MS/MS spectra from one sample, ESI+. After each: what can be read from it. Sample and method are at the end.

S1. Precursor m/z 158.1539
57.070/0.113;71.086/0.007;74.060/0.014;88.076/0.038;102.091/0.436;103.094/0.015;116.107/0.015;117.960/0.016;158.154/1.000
Ion formula C9H20NO+; adduct and structure open. Confidence 1.00. Elutes at 4.6 min.
Fragment ions: m/z 158.154 precursor | m/z 102.091 C5H12NO+ (loss of C4H8) | m/z 88.076 C4H10NO+ (loss of C5H10) | m/z 57.070 C4H9+

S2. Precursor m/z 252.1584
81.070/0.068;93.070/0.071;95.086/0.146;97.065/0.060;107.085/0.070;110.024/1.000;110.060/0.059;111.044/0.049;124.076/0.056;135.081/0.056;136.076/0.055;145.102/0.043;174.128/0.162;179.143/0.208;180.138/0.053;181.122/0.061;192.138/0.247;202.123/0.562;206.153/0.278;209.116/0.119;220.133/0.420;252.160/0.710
Best formula C14H21NO3 as [M+H]+; not identified further. Elutes at 4.5 min.
Fragment ions: m/z 252.160 precursor | m/z 220.133 C13H18NO2+ (loss of CH4O) | m/z 209.116 C12H17O3+ (loss of C2H5N) | m/z 206.153 C13H20NO+ (loss of CH2O2) | m/z 202.123 C13H16NO+ (loss of CH6O2) | m/z 192.138 C12H18NO+ (loss of C2H4O2) | m/z 181.122 C11H17O2+ (loss of C3H5NO) | m/z 180.138 C11H18NO+ (loss of C3H4O2) | m/z 179.143 C12H19O+ (loss of C2H3NO2) | m/z 174.128 C12H16N+ (loss of C2H6O3) | m/z 145.102 C11H13+ | m/z 136.076 C8H10NO+ | m/z 135.081 C9H11O+ | m/z 124.076 C7H10NO+ | m/z 111.044 C6H7O2+ | m/z 110.060 C6H8NO+ | m/z 110.024 C5H4NO2+ | m/z 107.085 C8H11+ | m/z 97.065 C6H9O+ | m/z 95.086 C7H11+ | m/z 93.070 C7H9+ | m/z 81.070 C6H9+

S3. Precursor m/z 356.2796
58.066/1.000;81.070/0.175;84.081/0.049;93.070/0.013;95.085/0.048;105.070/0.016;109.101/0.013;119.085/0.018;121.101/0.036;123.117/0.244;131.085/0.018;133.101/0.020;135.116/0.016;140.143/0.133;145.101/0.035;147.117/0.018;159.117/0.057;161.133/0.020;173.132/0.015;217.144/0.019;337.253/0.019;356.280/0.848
Ion formula C20H38NO4+; adduct and structure open. Class: Fatty Acyls. Confidence 1.00. Elutes at 4.5 min.
Fragment ions: m/z 356.280 precursor | m/z 159.117 C12H15+ | m/z 140.143 C9H18N+ | m/z 123.117 C9H15+ | m/z 95.085 C7H11+ | m/z 84.081 C5H10N+ | m/z 81.070 C6H9+ | m/z 58.066 C3H8N+

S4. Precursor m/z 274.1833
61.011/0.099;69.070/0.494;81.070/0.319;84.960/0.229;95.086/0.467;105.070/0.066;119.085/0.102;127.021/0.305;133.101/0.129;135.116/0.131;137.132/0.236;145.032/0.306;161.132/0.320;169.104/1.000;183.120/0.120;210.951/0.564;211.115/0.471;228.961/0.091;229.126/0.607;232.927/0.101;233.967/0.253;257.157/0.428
Ion formula C14H28NO2S+; adduct and structure open. Confidence 0.93. Elutes at 4.5 min.
Fragment ions: m/z 257.157 C14H25O2S+ (loss of NH3) | m/z 229.126 C12H21O2S+ (loss of C2H7N) | m/z 211.115 C12H19OS+ (loss of C2H9NO) | m/z 183.120 C11H19S+ (loss of C3H9NO2) | m/z 169.104 C10H17S+ | m/z 161.132 C12H17+ | m/z 145.032 C6H9O2S+ | m/z 137.132 C10H17+ | m/z 135.116 C10H15+ | m/z 133.101 C10H13+ | m/z 127.021 C6H7OS+ | m/z 119.085 C9H11+ | m/z 105.070 C8H9+ | m/z 95.086 C7H11+ | m/z 81.070 C6H9+ | m/z 69.070 C5H9+ | m/z 61.011 C2H5S+

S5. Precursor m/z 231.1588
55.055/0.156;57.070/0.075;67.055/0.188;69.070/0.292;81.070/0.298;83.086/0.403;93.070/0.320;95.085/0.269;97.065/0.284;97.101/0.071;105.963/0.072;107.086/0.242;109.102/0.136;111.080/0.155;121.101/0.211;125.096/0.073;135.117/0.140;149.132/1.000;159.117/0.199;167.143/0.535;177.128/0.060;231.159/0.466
Neutral formula C12H22O4 ([M+H]+); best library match Dodecanedioic acid, SMILES O=C(O)CCCCCCCCCCC(=O)O. The spectrum does not place double bonds or branches. Elutes at 4.5 min.
Fragment ions: m/z 231.159 precursor | m/z 177.128 C12H17O+ (loss of 3 H2O) | m/z 167.143 C11H19O+ (loss of CH2O2 + H2O) | m/z 159.117 C12H15+ (loss of H8O4) | m/z 149.132 C11H17+ (loss of CH6O4) | m/z 135.117 C10H15+ (loss of C2H8O4) | m/z 125.096 C8H13O+ | m/z 121.101 C9H13+ | m/z 111.080 C7H11O+ | m/z 109.102 C8H13+ | m/z 107.086 C8H11+ | m/z 97.101 C7H13+ | m/z 97.065 C6H9O+ | m/z 95.085 C7H11+ | m/z 93.070 C7H9+ | m/z 83.086 C6H11+ | m/z 81.070 C6H9+ | m/z 69.070 C5H9+ | m/z 67.055 C5H7+ | m/z 57.070 C4H9+ | m/z 55.055 C4H7+

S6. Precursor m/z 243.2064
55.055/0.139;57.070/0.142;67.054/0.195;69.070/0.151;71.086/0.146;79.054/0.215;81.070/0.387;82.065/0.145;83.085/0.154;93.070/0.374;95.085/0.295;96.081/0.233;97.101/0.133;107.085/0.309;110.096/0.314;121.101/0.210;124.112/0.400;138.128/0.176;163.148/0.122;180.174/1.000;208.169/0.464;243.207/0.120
Likely formula C13H23NO2 ([M+NH4]+, ion C13H27N2O2+). Confidence 0.73. Elutes at 4.5 min.
Possible structures for C13H23NO2 [M+NH4]+ (probability): 12-cyanododecanoic acid, N#CCCCCCCCCCCCC(=O)O, p=0.32 | not listed, p=0.68
Fragment ions: m/z 243.207 precursor | m/z 208.169 C13H22NO+ (loss of H2O + NH3) | m/z 180.174 C12H22N+ (loss of CH5NO2) | m/z 163.148 C12H19+ (loss of CH8N2O2) | m/z 138.128 C9H16N+ | m/z 124.112 C8H14N+ | m/z 121.101 C9H13+ | m/z 110.096 C7H12N+ | m/z 107.085 C8H11+ | m/z 97.101 C7H13+ | m/z 96.081 C6H10N+ | m/z 95.085 C7H11+ | m/z 93.070 C7H9+ | m/z 83.085 C6H11+ | m/z 82.065 C5H8N+ | m/z 81.070 C6H9+ | m/z 79.054 C6H7+ | m/z 71.086 C5H11+ | m/z 69.070 C5H9+ | m/z 67.054 C5H7+ | m/z 57.070 C4H9+ | m/z 55.055 C4H7+

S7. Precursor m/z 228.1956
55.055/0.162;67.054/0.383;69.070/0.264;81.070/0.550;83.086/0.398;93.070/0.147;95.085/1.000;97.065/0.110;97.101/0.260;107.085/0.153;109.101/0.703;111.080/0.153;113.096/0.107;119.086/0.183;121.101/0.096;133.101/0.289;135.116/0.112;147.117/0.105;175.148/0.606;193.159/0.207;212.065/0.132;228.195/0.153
Ion formula C13H26NO2+; adduct and structure open. Class: Fatty Acyls. Confidence 1.00. Elutes at 4.6 min.
Fragment ions: m/z 228.195 precursor | m/z 193.159 C13H21O+ (loss of H2O + NH3) | m/z 175.148 C13H19+ (loss of 2 H2O + NH3) | m/z 147.117 C11H15+ (loss of C2H11NO2) | m/z 135.116 C10H15+ (loss of C3H11NO2) | m/z 133.101 C10H13+ (loss of C3H13NO2) | m/z 121.101 C9H13+ | m/z 119.086 C9H11+ | m/z 113.096 C7H13O+ | m/z 111.080 C7H11O+ | m/z 109.101 C8H13+ | m/z 107.085 C8H11+ | m/z 97.101 C7H13+ | m/z 97.065 C6H9O+ | m/z 95.085 C7H11+ | m/z 93.070 C7H9+ | m/z 83.086 C6H11+ | m/z 81.070 C6H9+ | m/z 69.070 C5H9+ | m/z 67.054 C5H7+ | m/z 55.055 C4H7+

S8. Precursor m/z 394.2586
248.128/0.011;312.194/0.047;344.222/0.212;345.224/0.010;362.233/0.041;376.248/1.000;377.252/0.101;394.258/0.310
Likely formula C22H35NO5 ([M+H]+, ion C22H36NO5+). Class: Prenol lipids. Confidence 0.99. Elutes at 4.5 min.
Fragment ions: m/z 394.258 precursor | m/z 376.248 C22H34NO4+ (loss of H2O) | m/z 362.233 C21H32NO4+ (loss of CH4O) | m/z 344.222 C21H30NO3+ (loss of CH6O2)

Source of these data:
Organism or sample type: Mus musculus
Mass spectrometer: Q Exactive
This injection: treatment: sleep deprivation; material: serum; extract: methanol-water (4:1); method: C18 reverse phase, positive mode, Q Exactive; strain: C57BL/6N
Title: ONR Primary - plasma
Keywords: sleep, GNPS, plasma, metabolomics
Accession: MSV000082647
